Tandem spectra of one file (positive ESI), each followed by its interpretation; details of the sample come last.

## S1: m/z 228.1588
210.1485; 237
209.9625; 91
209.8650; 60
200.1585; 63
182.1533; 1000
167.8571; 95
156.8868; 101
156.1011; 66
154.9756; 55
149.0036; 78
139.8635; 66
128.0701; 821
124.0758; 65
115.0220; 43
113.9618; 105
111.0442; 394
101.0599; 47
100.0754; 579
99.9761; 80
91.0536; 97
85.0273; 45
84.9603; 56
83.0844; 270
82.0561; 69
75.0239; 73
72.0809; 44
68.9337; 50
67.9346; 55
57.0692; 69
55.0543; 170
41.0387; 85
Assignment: C12H22NO3+; most likely C12H21NO3 as [M+H]+. No structure assigned.
Peaks: 210.1485 = C12H20NO2+ loss of H2O; 182.1533 = C11H20NO+ loss of CH2O2; 156.1011 = C8H14NO2+ loss of C4H8O; 128.0701 = C6H10NO2+; 124.0758 = C7H10NO+; 111.0442 = C6H7O2+; 101.0599 = C5H9O2+; 100.0754 = C5H10NO+; 91.0536 = C7H7+; 85.0273 = C4H5O2+; 83.0844 = C6H11+; 72.0809 = C4H10N+; 57.0692 = C4H9+; 55.0543 = C4H7+; 41.0387 = C3H5+

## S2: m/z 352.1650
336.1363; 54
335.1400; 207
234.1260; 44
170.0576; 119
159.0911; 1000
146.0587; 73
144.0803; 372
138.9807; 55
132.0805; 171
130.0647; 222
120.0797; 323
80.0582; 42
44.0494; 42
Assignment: Trp-Phe, C20H21N3O3, [M+H]+, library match (level 2). SMILES NC(Cc1c[nH]c2ccccc12)C(=O)NC(Cc1ccccc1)C(=O)O. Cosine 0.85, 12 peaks.
Peaks: 159.0911 = C10H11N2+ tryptophan immonium; 146.0587 = C9H8NO+; 144.0803 = C10H10N+; 132.0805 = C9H10N+; 130.0647 = C9H8N+ indolylmethyl (quinolinium); 120.0797 = C8H10N+ phenylalanine immonium

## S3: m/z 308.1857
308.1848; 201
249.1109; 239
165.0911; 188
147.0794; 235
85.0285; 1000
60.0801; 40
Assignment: Ion formula C17H26NO4+; adduct and structure open.
Peaks: 308.1848 = precursor; 249.1109 = C14H17O4+ loss of C3H9N; 165.0911 = C10H13O2+; 147.0794 = C10H11O+; 85.0285 = C4H5O2+; 60.0801 = C3H10N+

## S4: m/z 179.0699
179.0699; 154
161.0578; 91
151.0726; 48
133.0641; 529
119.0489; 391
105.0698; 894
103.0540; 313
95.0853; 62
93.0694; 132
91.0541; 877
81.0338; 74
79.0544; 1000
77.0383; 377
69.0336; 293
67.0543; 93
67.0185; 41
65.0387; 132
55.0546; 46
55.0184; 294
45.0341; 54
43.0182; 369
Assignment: Ion formula C10H11O3+; adduct and structure open.
Peaks: 179.0699 = precursor; 133.0641 = C9H9O+ loss of CH2O2; 119.0489 = C8H7O+ loss of C2H4O2; 105.0698 = C8H9+ loss of C2H2O3; 103.0540 = C8H7+ loss of C2H4O3; 95.0853 = C7H11+ loss of C3O3; 93.0694 = C7H9+ loss of C3H2O3; 91.0541 = C7H7+ loss of C3H4O3; 81.0338 = C5H5O+ loss of C5H6O2; 79.0544 = C6H7+; 77.0383 = C6H5+; 69.0336 = C4H5O+; 67.0543 = C5H7+; 67.0185 = C4H3O+; 65.0387 = C5H5+; 55.0546 = C4H7+; 55.0184 = C3H3O+; 45.0341 = C2H5O+; 43.0182 = C2H3O+

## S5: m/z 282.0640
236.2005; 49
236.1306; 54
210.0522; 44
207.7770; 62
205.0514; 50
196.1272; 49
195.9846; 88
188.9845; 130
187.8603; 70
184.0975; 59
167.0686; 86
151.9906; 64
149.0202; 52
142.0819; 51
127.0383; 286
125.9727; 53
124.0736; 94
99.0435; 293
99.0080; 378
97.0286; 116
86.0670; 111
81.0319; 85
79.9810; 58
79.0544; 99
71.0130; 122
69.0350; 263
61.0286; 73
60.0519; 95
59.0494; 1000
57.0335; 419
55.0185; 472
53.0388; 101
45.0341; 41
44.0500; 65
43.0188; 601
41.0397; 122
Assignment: Ion formula C9H16NO7S+; adduct and structure open.
Peaks: 205.0514 = C8H13O4S+ loss of CH3NO3; 188.9845 = C6H5O5S+ loss of C3H11NO2; 127.0383 = C6H7O3+; 99.0435 = C5H7O2+; 99.0080 = C4H3O3+; 97.0286 = C5H5O2+; 79.0544 = C6H7+; 71.0130 = C3H3O2+; 61.0286 = C2H5O2+; 59.0494 = C3H7O+; 57.0335 = C3H5O+; 55.0185 = C3H3O+; 53.0388 = C4H5+; 45.0341 = C2H5O+; 44.0500 = C2H6N+

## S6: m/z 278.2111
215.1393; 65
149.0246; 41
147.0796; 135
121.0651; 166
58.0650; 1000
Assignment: [M+H]+ of Venlafaxine (C17H27NO2); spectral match. c1cc(OC)ccc1C(CN(C)C)C1(O)CCCCC1. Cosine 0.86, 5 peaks.
Peaks: 147.0796 = C10H11O+; 121.0651 = C8H9O+; 58.0650 = C3H8N+ dimethyliminium

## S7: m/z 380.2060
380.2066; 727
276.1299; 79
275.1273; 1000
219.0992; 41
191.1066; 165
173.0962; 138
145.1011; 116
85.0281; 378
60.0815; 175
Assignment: C20H30NO6+; most likely C20H29NO6 as [M+H]+. No structure assigned.
Peaks: 380.2066 = precursor; 275.1273 = C16H19O4+; 191.1066 = C12H15O2+; 173.0962 = C12H13O+; 145.1011 = C11H13+; 85.0281 = C4H5O2+; 60.0815 = C3H10N+
Candidates for C20H29NO6 [M+H]+, with the chance of each: CC(Cc1ccc(C(C)C(=O)O)cc1)C(=O)OC(CC(=O)[O-])C[N+](C)(C)C (in silico): 0.12; CC(Cc1ccc(C(C)C(=O)OC(CC(=O)[O-])C[N+](C)(C)C)cc1)C(=O)O (in silico): 0.06; something else: 0.82

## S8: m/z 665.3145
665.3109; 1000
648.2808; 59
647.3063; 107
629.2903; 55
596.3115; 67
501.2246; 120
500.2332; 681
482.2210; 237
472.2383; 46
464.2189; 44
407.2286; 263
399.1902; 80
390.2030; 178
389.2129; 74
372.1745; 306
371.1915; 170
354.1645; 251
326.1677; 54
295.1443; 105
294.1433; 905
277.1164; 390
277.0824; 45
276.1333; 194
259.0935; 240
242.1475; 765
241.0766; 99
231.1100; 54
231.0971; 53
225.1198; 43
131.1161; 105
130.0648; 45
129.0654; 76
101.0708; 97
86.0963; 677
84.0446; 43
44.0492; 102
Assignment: C30H45N6O11+; most likely C30H44N6O11 as [M+H]+. No structure assigned. Likely class: Carboxylic acids and derivatives.
Peaks: 665.3109 = precursor; 629.2903 = C30H41N6O9+ loss of 2 H2O; 500.2332 = C21H34N5O9+; 482.2210 = C18H34N4O11+•; 472.2383 = C20H34N5O8+; 407.2286 = C20H31N4O5+; 399.1902 = C22H27N2O5+; 354.1645 = C16H24N3O6+; 294.1433 = C14H20N3O4+; 277.1164 = C12H15N5O3+•; 276.1333 = C14H18N3O3+; 259.0935 = C11H11N6O2+; 242.1475 = C9H18N6O2+•; 241.0766 = C5H13N4O7+; 231.0971 = C9H15N2O5+; 130.0648 = C9H8N+; 129.0654 = C5H9N2O2+; 101.0708 = C4H9N2O+; 86.0963 = C5H12N+; 84.0446 = C4H6NO+; 44.0492 = C2H6N+
Candidates for C30H44N6O11 [M+H]+, with the chance of each: CC(C)CC(NC(=O)C(CCC(=O)O)NC(=O)C(N)CCC(=O)O)C(=O)NC(CCC(N)=O)C(=O)NC(Cc1ccccc1)C(=O)O (in silico): 0.22; something else: 0.78

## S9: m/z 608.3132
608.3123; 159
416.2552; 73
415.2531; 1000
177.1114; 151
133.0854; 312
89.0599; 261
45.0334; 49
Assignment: C24H50NO16+; most likely C24H46O16 as [M+NH4]+. No structure assigned.
Peaks: 608.3123 = precursor; 415.2531 = C18H39O10+; 177.1114 = C8H17O4+; 133.0854 = C6H13O3+; 89.0599 = C4H9O2+; 45.0334 = C2H5O+
Candidates for C24H46O16 [M+NH4]+, with the chance of each: O=C(O)C1OC(OCCOCCOCCOCCOCCOCCOCCOCCOCCO)C(O)C(O)C1O (in silico): 0.18; something else: 0.82

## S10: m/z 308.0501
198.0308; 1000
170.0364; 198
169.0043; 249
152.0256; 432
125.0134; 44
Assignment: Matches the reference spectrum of Clopidogrel carboxylic acid. Formula C15H14ClNO2S, ion [M+H]+, structure O=C(O)C(c1ccccc1Cl)N1CCc2sccc2C1.
Peaks: 198.0308 = C9H9ClNO2+; 170.0364 = C8H9ClNO+; 169.0043 = C8H6ClO2+; 152.0256 = C8H7ClN+

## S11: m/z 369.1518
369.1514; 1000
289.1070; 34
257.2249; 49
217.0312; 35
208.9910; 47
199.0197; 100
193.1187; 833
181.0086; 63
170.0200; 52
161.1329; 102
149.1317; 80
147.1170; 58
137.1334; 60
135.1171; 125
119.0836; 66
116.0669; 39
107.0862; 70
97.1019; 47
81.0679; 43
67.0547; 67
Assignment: Ion formula C16H26NaO8+; adduct and structure open.
Peaks: 369.1514 = precursor; 217.0312 = C6H10NaO7+; 193.1187 = C10H18NaO2+; 161.1329 = C12H17+; 149.1317 = C11H17+; 147.1170 = C11H15+; 135.1171 = C10H15+; 107.0862 = C8H11+; 97.1019 = C7H13+; 67.0547 = C5H7+

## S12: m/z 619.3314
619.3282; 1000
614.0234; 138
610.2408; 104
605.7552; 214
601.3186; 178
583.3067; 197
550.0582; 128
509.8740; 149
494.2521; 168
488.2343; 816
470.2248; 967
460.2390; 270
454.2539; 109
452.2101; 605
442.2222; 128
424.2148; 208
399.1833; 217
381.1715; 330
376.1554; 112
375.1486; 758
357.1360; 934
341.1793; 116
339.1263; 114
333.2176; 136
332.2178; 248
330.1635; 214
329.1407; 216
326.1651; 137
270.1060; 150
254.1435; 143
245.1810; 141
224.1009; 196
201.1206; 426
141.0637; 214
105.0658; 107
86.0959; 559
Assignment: Level 4: C33H40F2N8O2 | [M+H]+.
Peaks: 619.3282 = precursor; 601.3186 = C33H39F2N8O+ loss of H2O; 583.3067 = C33H37F2N8+ loss of 2 H2O; 488.2343 = C27H28F2N7+; 470.2248 = C29H28F2N4+•; 442.2222 = C26H28N5O2+; 424.2148 = C23H27FN5O2+; 399.1833 = C19H21F2N8+; 357.1360 = C16H15F2N8+; 333.2176 = C17H26FN6+; 330.1635 = C23H21FN+; 329.1407 = C17H18FN4O2+; 245.1810 = C13H23F2N2+; 105.0658 = C3H9N2O2+; 86.0959 = C5H12N+

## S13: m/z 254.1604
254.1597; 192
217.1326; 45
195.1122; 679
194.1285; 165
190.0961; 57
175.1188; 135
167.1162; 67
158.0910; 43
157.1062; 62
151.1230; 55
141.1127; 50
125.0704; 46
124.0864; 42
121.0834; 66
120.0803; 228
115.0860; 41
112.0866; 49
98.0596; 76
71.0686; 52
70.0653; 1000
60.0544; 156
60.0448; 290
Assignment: C11H20N5O2+; most likely C11H19N5O2 as [M+H]+. No structure assigned. Likely class: Carboxylic acids and derivatives.
Peaks: 254.1597 = precursor; 195.1122 = C10H15N2O2+ loss of CH5N3; 194.1285 = C10H16N3O+ loss of CH4N2O; 190.0961 = C10H12N3O+ loss of CH8N2O; 175.1188 = C6H15N4O2+ loss of C5H5N; 151.1230 = C9H15N2+; 141.1127 = C6H13N4+; 125.0704 = C6H9N2O+; 124.0864 = C6H10N3+; 120.0803 = C8H10N+; 115.0860 = C5H11N2O+; 112.0866 = C5H10N3+; 98.0596 = C5H8NO+; 70.0653 = C4H8N+; 60.0448 = C2H6NO+
Candidates for C11H19N5O2 [M+H]+, with the chance of each: Verpacamide A, NC(N)=NCCCC1NC(=O)C2CCCN2C1=O: 0.26; something else: 0.74

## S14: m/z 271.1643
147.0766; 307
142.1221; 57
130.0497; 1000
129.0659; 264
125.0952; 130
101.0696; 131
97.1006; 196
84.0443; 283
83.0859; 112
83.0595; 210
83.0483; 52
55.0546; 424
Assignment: C13H22N2O4, seen as [M+H]+: FA 8:1 amide of glutamine. Double-bond position and branching are not determined.
Peaks: 147.0766 = C5H11N2O3+; 142.1221 = C8H16NO+; 130.0497 = C5H8NO3+; 129.0659 = C5H9N2O2+; 125.0952 = C8H13O+; 97.1006 = C7H13+; 84.0443 = C4H6NO+; 83.0859 = C6H11+; 83.0595 = C4H7N2+; 55.0546 = C4H7+

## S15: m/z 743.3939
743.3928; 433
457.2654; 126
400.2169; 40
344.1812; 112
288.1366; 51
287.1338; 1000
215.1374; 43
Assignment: C32H55N8O12+; most likely C32H54N8O12 as [M+H]+. No structure assigned. Likely class: Carboxylic acids and derivatives.

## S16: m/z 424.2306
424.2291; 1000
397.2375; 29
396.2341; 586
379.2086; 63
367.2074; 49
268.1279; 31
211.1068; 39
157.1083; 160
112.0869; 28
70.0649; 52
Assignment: C18H30N7O5+; most likely C18H29N7O5 as [M+H]+. No structure assigned.
Peaks: 424.2291 = precursor; 396.2341 = C17H30N7O4+ loss of CO; 379.2086 = C17H27N6O4+ loss of CH3NO; 367.2074 = C16H27N6O4+ loss of C2H3NO; 268.1279 = C12H18N3O4+; 211.1068 = C10H15N2O3+; 157.1083 = C6H13N4O+; 112.0869 = C5H10N3+; 70.0649 = C4H8N+
Candidates for C18H29N7O5 [M+H]+, with the chance of each: N=C(N)NCCCC1NC(=O)C2CCCN2C(=O)C2CC(O)CN2C(=O)CNC1=O (in silico): 0.18; N=C(N)NCCCC1NC(=O)C2CC(O)CN2C(=O)CNC(=O)C2CCCN2C1=O (in silico): 0.04; something else: 0.78

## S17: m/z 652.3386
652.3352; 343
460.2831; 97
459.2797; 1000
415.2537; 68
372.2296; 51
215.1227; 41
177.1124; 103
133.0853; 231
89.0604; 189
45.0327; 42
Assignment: C26H54NO17+; most likely C26H50O17 as [M+NH4]+. No structure assigned.
Peaks: 652.3352 = precursor; 459.2797 = C20H43O11+; 415.2537 = C18H39O10+; 177.1124 = C8H17O4+; 133.0853 = C6H13O3+; 89.0604 = C4H9O2+; 45.0327 = C2H5O+
Candidates for C26H50O17 [M+NH4]+, with the chance of each: O=C(O)C1OC(OCCOCCOCCOCCOCCOCCOCCOCCOCCOCCO)C(O)C(O)C1O (in silico): 0.18; something else: 0.82

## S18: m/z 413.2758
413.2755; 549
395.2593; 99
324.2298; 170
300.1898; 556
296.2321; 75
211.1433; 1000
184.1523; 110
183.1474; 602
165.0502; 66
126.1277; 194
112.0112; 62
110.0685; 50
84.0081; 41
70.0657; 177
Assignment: C20H37N4O5+; most likely C20H36N4O5 as [M+H]+. No structure assigned.
Peaks: 413.2755 = precursor; 300.1898 = C14H26N3O4+; 296.2321 = C16H30N3O2+; 211.1433 = C11H19N2O2+; 165.0502 = C4H9N2O5+; 126.1277 = C8H16N+; 84.0081 = C3H2NO2+; 70.0657 = C4H8N+
Candidates for C20H36N4O5 [M+H]+, with the chance of each: CCC(C)C(NC(=O)C1CCCN1C(=O)C(N)CC(C)C)C(=O)NC(C)C(=O)O (in silico): 0.04; CCC(C)C(N)C(=O)N1CCCC1C(=O)NC(C(=O)NC(C)C(=O)O)C(C)CC (in silico): 0.04; CC(C)CC(N)C(=O)N1CCCC1C(=O)NC(CC(C)C)C(=O)NC(C)C(=O)O (in silico): 0.04; something else: 0.88

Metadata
Species: Homo sapiens
Mass spectrometer: 6545 Q-TOF LC/MS
Title: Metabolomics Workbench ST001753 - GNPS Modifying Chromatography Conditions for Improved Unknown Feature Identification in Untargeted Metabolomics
